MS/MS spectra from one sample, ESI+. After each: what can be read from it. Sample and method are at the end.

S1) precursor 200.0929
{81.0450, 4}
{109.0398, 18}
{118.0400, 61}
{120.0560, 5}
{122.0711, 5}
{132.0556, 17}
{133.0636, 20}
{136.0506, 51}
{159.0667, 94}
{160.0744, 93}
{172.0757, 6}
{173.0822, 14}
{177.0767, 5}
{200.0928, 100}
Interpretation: Composition C10H10N5+; not identified further. Estimated probability 0.93. Observed at 702 s.
Assigned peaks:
m/z 200.0928 C10H10N5+ (precursor)
m/z 173.0822 C9H9N4+ (HCN lost)
m/z 160.0744 C8H8N4+•
m/z 159.0667 C8H7N4+ (C2H3N lost)
m/z 133.0636 C7H7N3+•
m/z 132.0556 C7H6N3+ (C3H4N2 lost)
m/z 122.0711 C6H8N3+ (C4H2N2 lost)
m/z 120.0560 C6H6N3+ (C4H4N2 lost)
m/z 118.0400 C6H4N3+ (C4H6N2 lost)
m/z 81.0450 C4H5N2+

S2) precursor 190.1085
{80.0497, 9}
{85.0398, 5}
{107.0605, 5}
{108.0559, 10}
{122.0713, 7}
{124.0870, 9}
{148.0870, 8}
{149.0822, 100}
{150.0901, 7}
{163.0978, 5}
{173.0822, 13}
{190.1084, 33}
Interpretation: Composition C9H12N5+; not identified further. Estimated probability 0.99. Observed at 703 s.
Assigned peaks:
m/z 190.1084 C9H12N5+ (precursor)
m/z 173.0822 C9H9N4+ (NH3 lost)
m/z 163.0978 C8H11N4+ (HCN lost)
m/z 149.0822 C7H9N4+ (C2H3N lost)
m/z 148.0870 C8H10N3+ (CH2N2 lost)
m/z 124.0870 C6H10N3+ (C3H2N2 lost)
m/z 122.0713 C6H8N3+ (C3H4N2 lost)
m/z 108.0559 C5H6N3+ (C4H6N2 lost)
m/z 107.0605 C6H7N2+ (C3H5N3 lost)
m/z 80.0497 C5H6N+

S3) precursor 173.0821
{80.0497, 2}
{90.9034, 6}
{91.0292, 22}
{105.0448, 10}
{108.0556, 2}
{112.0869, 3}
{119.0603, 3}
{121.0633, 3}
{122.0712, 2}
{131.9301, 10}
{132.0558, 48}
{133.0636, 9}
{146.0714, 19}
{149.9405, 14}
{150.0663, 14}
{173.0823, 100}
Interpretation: Composition C9H9N4+; not identified further. Estimated probability 0.93. Observed at 705 s.
Assigned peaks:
m/z 173.0823 C9H9N4+ (precursor)
m/z 146.0714 C8H8N3+ (HCN lost)
m/z 133.0636 C7H7N3+•
m/z 132.0558 C7H6N3+ (C2H3N lost)
m/z 119.0603 C7H7N2+ (C2H2N2 lost)
m/z 108.0556 C5H6N3+ (C4H3N lost)
m/z 105.0448 C6H5N2+ (C3H4N2 lost)
m/z 91.0292 C5H3N2+ (C4H6N2 lost)
m/z 80.0497 C5H6N+ (C4H3N3 lost)

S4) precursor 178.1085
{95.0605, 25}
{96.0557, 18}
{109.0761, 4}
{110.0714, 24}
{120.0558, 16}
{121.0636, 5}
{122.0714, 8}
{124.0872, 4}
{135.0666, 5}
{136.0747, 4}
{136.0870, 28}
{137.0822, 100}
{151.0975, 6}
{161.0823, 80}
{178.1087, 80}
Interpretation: Composition C8H12N5+; not identified further. Estimated probability 1.00. Observed at 704 s.
Assigned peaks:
m/z 178.1087 C8H12N5+ (precursor)
m/z 161.0823 C8H9N4+ (NH3 lost)
m/z 151.0975 C7H11N4+ (HCN lost)
m/z 137.0822 C6H9N4+ (C2H3N lost)
m/z 136.0870 C7H10N3+ (CH2N2 lost)
m/z 135.0666 C6H7N4+ (C2H5N lost)
m/z 124.0872 C6H10N3+ (C2H2N2 lost)
m/z 122.0714 C6H8N3+ (C2H4N2 lost)
m/z 120.0558 C6H6N3+ (C2H6N2 lost)
m/z 110.0714 C5H8N3+ (C3H4N2 lost)
m/z 109.0761 C6H9N2+ (C2H3N3 lost)
m/z 96.0557 C4H6N3+ (C4H6N2 lost)
m/z 95.0605 C5H7N2+ (C3H5N3 lost)

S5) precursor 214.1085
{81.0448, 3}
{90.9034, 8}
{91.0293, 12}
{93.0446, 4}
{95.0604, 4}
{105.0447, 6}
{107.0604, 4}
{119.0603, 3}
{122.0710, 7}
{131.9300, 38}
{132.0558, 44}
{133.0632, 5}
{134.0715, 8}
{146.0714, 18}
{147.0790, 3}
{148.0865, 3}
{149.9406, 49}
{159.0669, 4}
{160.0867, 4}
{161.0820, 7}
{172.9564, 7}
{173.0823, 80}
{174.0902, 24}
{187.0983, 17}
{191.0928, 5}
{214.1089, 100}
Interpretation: Composition C11H12N5+; not identified further. Estimated probability 1.00. Observed at 703 s.
Assigned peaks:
m/z 214.1089 C11H12N5+ (precursor)
m/z 187.0983 C10H11N4+ (HCN lost)
m/z 174.0902 C9H10N4+•
m/z 173.0823 C9H9N4+ (C2H3N lost)
m/z 161.0820 C8H9N4+ (C3H3N lost)
m/z 160.0867 C9H10N3+ (C2H2N2 lost)
m/z 159.0669 C8H7N4+ (C3H5N lost)
m/z 148.0865 C8H10N3+ (C3H2N2 lost)
m/z 146.0714 C8H8N3+ (C3H4N2 lost)
m/z 134.0715 C7H8N3+ (C4H4N2 lost)
m/z 132.0558 C7H6N3+ (C4H6N2 lost)
m/z 122.0710 C6H8N3+ (C5H4N2 lost)
m/z 119.0603 C7H7N2+ (C4H5N3 lost)
m/z 107.0604 C6H7N2+
m/z 105.0447 C6H5N2+
m/z 95.0604 C5H7N2+
m/z 93.0446 C5H5N2+
m/z 91.0293 C5H3N2+
m/z 81.0448 C4H5N2+

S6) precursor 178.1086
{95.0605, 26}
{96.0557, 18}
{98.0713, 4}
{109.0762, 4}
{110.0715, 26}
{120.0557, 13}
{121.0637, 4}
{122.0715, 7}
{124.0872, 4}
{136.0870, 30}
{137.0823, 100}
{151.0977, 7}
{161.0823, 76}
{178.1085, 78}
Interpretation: Composition C8H12N5+; not identified further. Estimated probability 1.00. Observed at 698 s.
Assigned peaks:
m/z 178.1085 C8H12N5+ (precursor)
m/z 161.0823 C8H9N4+ (NH3 lost)
m/z 151.0977 C7H11N4+ (HCN lost)
m/z 137.0823 C6H9N4+ (C2H3N lost)
m/z 136.0870 C7H10N3+ (CH2N2 lost)
m/z 124.0872 C6H10N3+ (C2H2N2 lost)
m/z 122.0715 C6H8N3+ (C2H4N2 lost)
m/z 120.0557 C6H6N3+ (C2H6N2 lost)
m/z 110.0715 C5H8N3+ (C3H4N2 lost)
m/z 109.0762 C6H9N2+ (C2H3N3 lost)
m/z 98.0713 C4H8N3+ (C4H4N2 lost)
m/z 96.0557 C4H6N3+ (C4H6N2 lost)
m/z 95.0605 C5H7N2+ (C3H5N3 lost)

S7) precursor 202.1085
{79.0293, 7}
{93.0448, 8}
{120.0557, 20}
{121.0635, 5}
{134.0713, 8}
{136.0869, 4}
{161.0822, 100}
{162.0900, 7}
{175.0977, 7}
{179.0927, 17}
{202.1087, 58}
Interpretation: Composition C10H12N5+; not identified further. Estimated probability 0.99. Observed at 701 s.
Assigned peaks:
m/z 202.1087 C10H12N5+ (precursor)
m/z 175.0977 C9H11N4+ (HCN lost)
m/z 161.0822 C8H9N4+ (C2H3N lost)
m/z 136.0869 C7H10N3+ (C3H2N2 lost)
m/z 134.0713 C7H8N3+ (C3H4N2 lost)
m/z 120.0557 C6H6N3+ (C4H6N2 lost)
m/z 93.0448 C5H5N2+
m/z 79.0293 C4H3N2+

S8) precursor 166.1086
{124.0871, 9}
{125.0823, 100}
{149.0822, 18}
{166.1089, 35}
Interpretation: Composition C7H12N5+; not identified further. Estimated probability 1.00. Observed at 700 s.
Assigned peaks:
m/z 166.1089 C7H12N5+ (precursor)
m/z 149.0822 C7H9N4+ (NH3 lost)
m/z 125.0823 C5H9N4+ (C2H3N lost)
m/z 124.0871 C6H10N3+ (CH2N2 lost)

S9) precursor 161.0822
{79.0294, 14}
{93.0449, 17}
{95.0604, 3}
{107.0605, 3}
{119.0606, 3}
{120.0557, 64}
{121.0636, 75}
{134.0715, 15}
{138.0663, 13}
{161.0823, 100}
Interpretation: Composition C8H9N4+; not identified further. Estimated probability 1.00. Observed at 696 s.
Assigned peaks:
m/z 161.0823 C8H9N4+ (precursor)
m/z 134.0715 C7H8N3+ (HCN lost)
m/z 121.0636 C6H7N3+•
m/z 120.0557 C6H6N3+ (C2H3N lost)
m/z 119.0606 C7H7N2+ (CH2N2 lost)
m/z 107.0605 C6H7N2+ (C2H2N2 lost)
m/z 95.0604 C5H7N2+ (C3H2N2 lost)
m/z 93.0449 C5H5N2+ (C3H4N2 lost)
m/z 79.0294 C4H3N2+ (C4H6N2 lost)

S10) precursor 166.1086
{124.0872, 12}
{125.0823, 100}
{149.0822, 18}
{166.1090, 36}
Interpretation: Composition C7H12N5+; not identified further. Estimated probability 1.00. Observed at 706 s.
Assigned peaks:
m/z 166.1090 C7H12N5+ (precursor)
m/z 149.0822 C7H9N4+ (NH3 lost)
m/z 125.0823 C5H9N4+ (C2H3N lost)
m/z 124.0872 C6H10N3+ (CH2N2 lost)

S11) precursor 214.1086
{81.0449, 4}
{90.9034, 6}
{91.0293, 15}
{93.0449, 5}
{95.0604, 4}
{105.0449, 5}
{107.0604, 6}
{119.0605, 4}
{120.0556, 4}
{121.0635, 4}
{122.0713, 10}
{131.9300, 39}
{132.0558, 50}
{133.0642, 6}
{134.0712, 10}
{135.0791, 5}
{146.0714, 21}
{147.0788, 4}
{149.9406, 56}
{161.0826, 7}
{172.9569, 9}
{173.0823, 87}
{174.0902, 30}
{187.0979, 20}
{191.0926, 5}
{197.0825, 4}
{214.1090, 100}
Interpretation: Composition C11H12N5+; not identified further. Estimated probability 1.00. Observed at 696 s.
Assigned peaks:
m/z 214.1090 C11H12N5+ (precursor)
m/z 197.0825 C11H9N4+ (NH3 lost)
m/z 187.0979 C10H11N4+ (HCN lost)
m/z 174.0902 C9H10N4+•
m/z 173.0823 C9H9N4+ (C2H3N lost)
m/z 161.0826 C8H9N4+ (C3H3N lost)
m/z 146.0714 C8H8N3+ (C3H4N2 lost)
m/z 134.0712 C7H8N3+ (C4H4N2 lost)
m/z 132.0558 C7H6N3+ (C4H6N2 lost)
m/z 122.0713 C6H8N3+ (C5H4N2 lost)
m/z 120.0556 C6H6N3+ (C5H6N2 lost)
m/z 119.0605 C7H7N2+ (C4H5N3 lost)
m/z 107.0604 C6H7N2+
m/z 105.0449 C6H5N2+
m/z 95.0604 C5H7N2+
m/z 93.0449 C5H5N2+
m/z 91.0293 C5H3N2+
m/z 81.0449 C4H5N2+

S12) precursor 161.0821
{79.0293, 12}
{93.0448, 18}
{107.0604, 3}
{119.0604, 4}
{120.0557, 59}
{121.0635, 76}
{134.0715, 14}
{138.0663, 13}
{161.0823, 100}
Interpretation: Composition C8H9N4+; not identified further. Estimated probability 1.00. Observed at 702 s.
Assigned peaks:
m/z 161.0823 C8H9N4+ (precursor)
m/z 134.0715 C7H8N3+ (HCN lost)
m/z 121.0635 C6H7N3+•
m/z 120.0557 C6H6N3+ (C2H3N lost)
m/z 119.0604 C7H7N2+ (CH2N2 lost)
m/z 107.0604 C6H7N2+ (C2H2N2 lost)
m/z 93.0448 C5H5N2+ (C3H4N2 lost)
m/z 79.0293 C4H3N2+ (C4H6N2 lost)

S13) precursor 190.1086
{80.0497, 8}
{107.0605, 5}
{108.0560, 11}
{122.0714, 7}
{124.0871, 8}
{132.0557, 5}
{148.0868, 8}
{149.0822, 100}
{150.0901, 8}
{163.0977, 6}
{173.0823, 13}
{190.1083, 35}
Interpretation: Composition C9H12N5+; not identified further. Estimated probability 0.99. Observed at 697 s.
Assigned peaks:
m/z 190.1083 C9H12N5+ (precursor)
m/z 173.0823 C9H9N4+ (NH3 lost)
m/z 163.0977 C8H11N4+ (HCN lost)
m/z 149.0822 C7H9N4+ (C2H3N lost)
m/z 148.0868 C8H10N3+ (CH2N2 lost)
m/z 132.0557 C7H6N3+ (C2H6N2 lost)
m/z 124.0871 C6H10N3+ (C3H2N2 lost)
m/z 122.0714 C6H8N3+ (C3H4N2 lost)
m/z 108.0560 C5H6N3+ (C4H6N2 lost)
m/z 107.0605 C6H7N2+ (C3H5N3 lost)
m/z 80.0497 C5H6N+

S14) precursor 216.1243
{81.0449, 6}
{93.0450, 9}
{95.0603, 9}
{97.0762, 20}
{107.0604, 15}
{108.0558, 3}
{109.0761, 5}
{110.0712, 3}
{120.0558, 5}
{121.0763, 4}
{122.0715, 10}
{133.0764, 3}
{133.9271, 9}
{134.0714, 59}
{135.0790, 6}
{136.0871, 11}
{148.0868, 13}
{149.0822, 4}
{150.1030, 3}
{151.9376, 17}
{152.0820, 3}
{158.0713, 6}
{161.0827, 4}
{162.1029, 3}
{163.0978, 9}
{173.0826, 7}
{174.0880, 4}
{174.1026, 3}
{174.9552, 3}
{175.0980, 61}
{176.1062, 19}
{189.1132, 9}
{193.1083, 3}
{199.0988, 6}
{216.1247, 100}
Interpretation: Composition C11H14N5+; not identified further. Estimated probability 0.91. Observed at 699 s.
Assigned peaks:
m/z 216.1247 C11H14N5+ (precursor)
m/z 199.0988 C11H11N4+ (NH3 lost)
m/z 189.1132 C10H13N4+ (HCN lost)
m/z 176.1062 C9H12N4+•
m/z 175.0980 C9H11N4+ (C2H3N lost)
m/z 174.1026 C10H12N3+ (CH2N2 lost)
m/z 173.0826 C9H9N4+ (C2H5N lost)
m/z 163.0978 C8H11N4+ (C3H3N lost)
m/z 162.1029 C9H12N3+ (C2H2N2 lost)
m/z 161.0827 C8H9N4+ (C3H5N lost)
m/z 158.0713 C9H8N3+ (C2H6N2 lost)
m/z 150.1030 C8H12N3+ (C3H2N2 lost)
m/z 149.0822 C7H9N4+ (C4H5N lost)
m/z 148.0868 C8H10N3+ (C3H4N2 lost)
m/z 136.0871 C7H10N3+ (C4H4N2 lost)
m/z 134.0714 C7H8N3+ (C4H6N2 lost)
m/z 133.0764 C8H9N2+ (C3H5N3 lost)
m/z 122.0715 C6H8N3+ (C5H6N2 lost)
m/z 121.0763 C7H9N2+ (C4H5N3 lost)
m/z 120.0558 C6H6N3+ (C5H8N2 lost)
m/z 110.0712 C5H8N3+
m/z 109.0761 C6H9N2+
m/z 108.0558 C5H6N3+
m/z 107.0604 C6H7N2+
m/z 97.0762 C5H9N2+
m/z 95.0603 C5H7N2+
m/z 93.0450 C5H5N2+
m/z 81.0449 C4H5N2+

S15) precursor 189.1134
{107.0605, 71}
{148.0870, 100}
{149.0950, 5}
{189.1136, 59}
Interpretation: Composition C10H13N4+; not identified further. Estimated probability 0.99. Observed at 697 s.
Assigned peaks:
m/z 189.1136 C10H13N4+ (precursor)
m/z 148.0870 C8H10N3+ (C2H3N lost)
m/z 107.0605 C6H7N2+ (C4H6N2 lost)

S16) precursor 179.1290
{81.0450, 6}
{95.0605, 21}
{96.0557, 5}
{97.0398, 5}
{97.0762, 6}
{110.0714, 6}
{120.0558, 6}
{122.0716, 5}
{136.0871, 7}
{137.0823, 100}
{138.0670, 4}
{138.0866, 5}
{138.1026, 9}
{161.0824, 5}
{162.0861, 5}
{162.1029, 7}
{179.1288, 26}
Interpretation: Composition C9H15N4+; not identified further. Estimated probability 0.99. Observed at 697 s.
Assigned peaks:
m/z 179.1288 C9H15N4+ (precursor)
m/z 162.1029 C9H12N3+ (NH3 lost)
m/z 138.1026 C7H12N3+ (C2H3N lost)
m/z 137.0823 C6H9N4+ (C3H6 lost)
m/z 136.0871 C7H10N3+ (C2H5N lost)
m/z 122.0716 C6H8N3+ (C3H7N lost)
m/z 120.0558 C6H6N3+ (C3H9N lost)
m/z 110.0714 C5H8N3+ (C4H7N lost)
m/z 97.0762 C5H9N2+ (C4H6N2 lost)
m/z 96.0557 C4H6N3+ (C5H9N lost)
m/z 95.0605 C5H7N2+ (C4H8N2 lost)
m/z 81.0450 C4H5N2+ (C5H10N2 lost)

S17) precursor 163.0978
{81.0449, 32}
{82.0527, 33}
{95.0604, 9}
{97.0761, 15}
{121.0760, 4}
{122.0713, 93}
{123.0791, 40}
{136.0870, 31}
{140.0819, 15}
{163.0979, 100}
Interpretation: Composition C8H11N4+; not identified further. Estimated probability 1.00. Observed at 701 s.
Assigned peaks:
m/z 163.0979 C8H11N4+ (precursor)
m/z 136.0870 C7H10N3+ (HCN lost)
m/z 123.0791 C6H9N3+•
m/z 122.0713 C6H8N3+ (C2H3N lost)
m/z 121.0760 C7H9N2+ (CH2N2 lost)
m/z 97.0761 C5H9N2+ (C3H2N2 lost)
m/z 95.0604 C5H7N2+ (C3H4N2 lost)
m/z 81.0449 C4H5N2+ (C4H6N2 lost)

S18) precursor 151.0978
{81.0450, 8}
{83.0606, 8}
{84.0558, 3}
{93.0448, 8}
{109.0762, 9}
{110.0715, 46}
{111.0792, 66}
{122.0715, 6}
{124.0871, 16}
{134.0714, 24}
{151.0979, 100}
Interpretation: Composition C7H11N4+; not identified further. Estimated probability 0.99. Observed at 698 s.
Assigned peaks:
m/z 151.0979 C7H11N4+ (precursor)
m/z 134.0714 C7H8N3+ (NH3 lost)
m/z 124.0871 C6H10N3+ (HCN lost)
m/z 122.0715 C6H8N3+ (CH3N lost)
m/z 110.0715 C5H8N3+ (C2H3N lost)
m/z 109.0762 C6H9N2+ (CH2N2 lost)
m/z 93.0448 C5H5N2+ (C2H6N2 lost)
m/z 84.0558 C3H6N3+ (C4H5N lost)
m/z 83.0606 C4H7N2+ (C3H4N2 lost)
m/z 81.0450 C4H5N2+ (C3H6N2 lost)

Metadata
Acquired on: Q Exactive
This injection: run type: blank
Project: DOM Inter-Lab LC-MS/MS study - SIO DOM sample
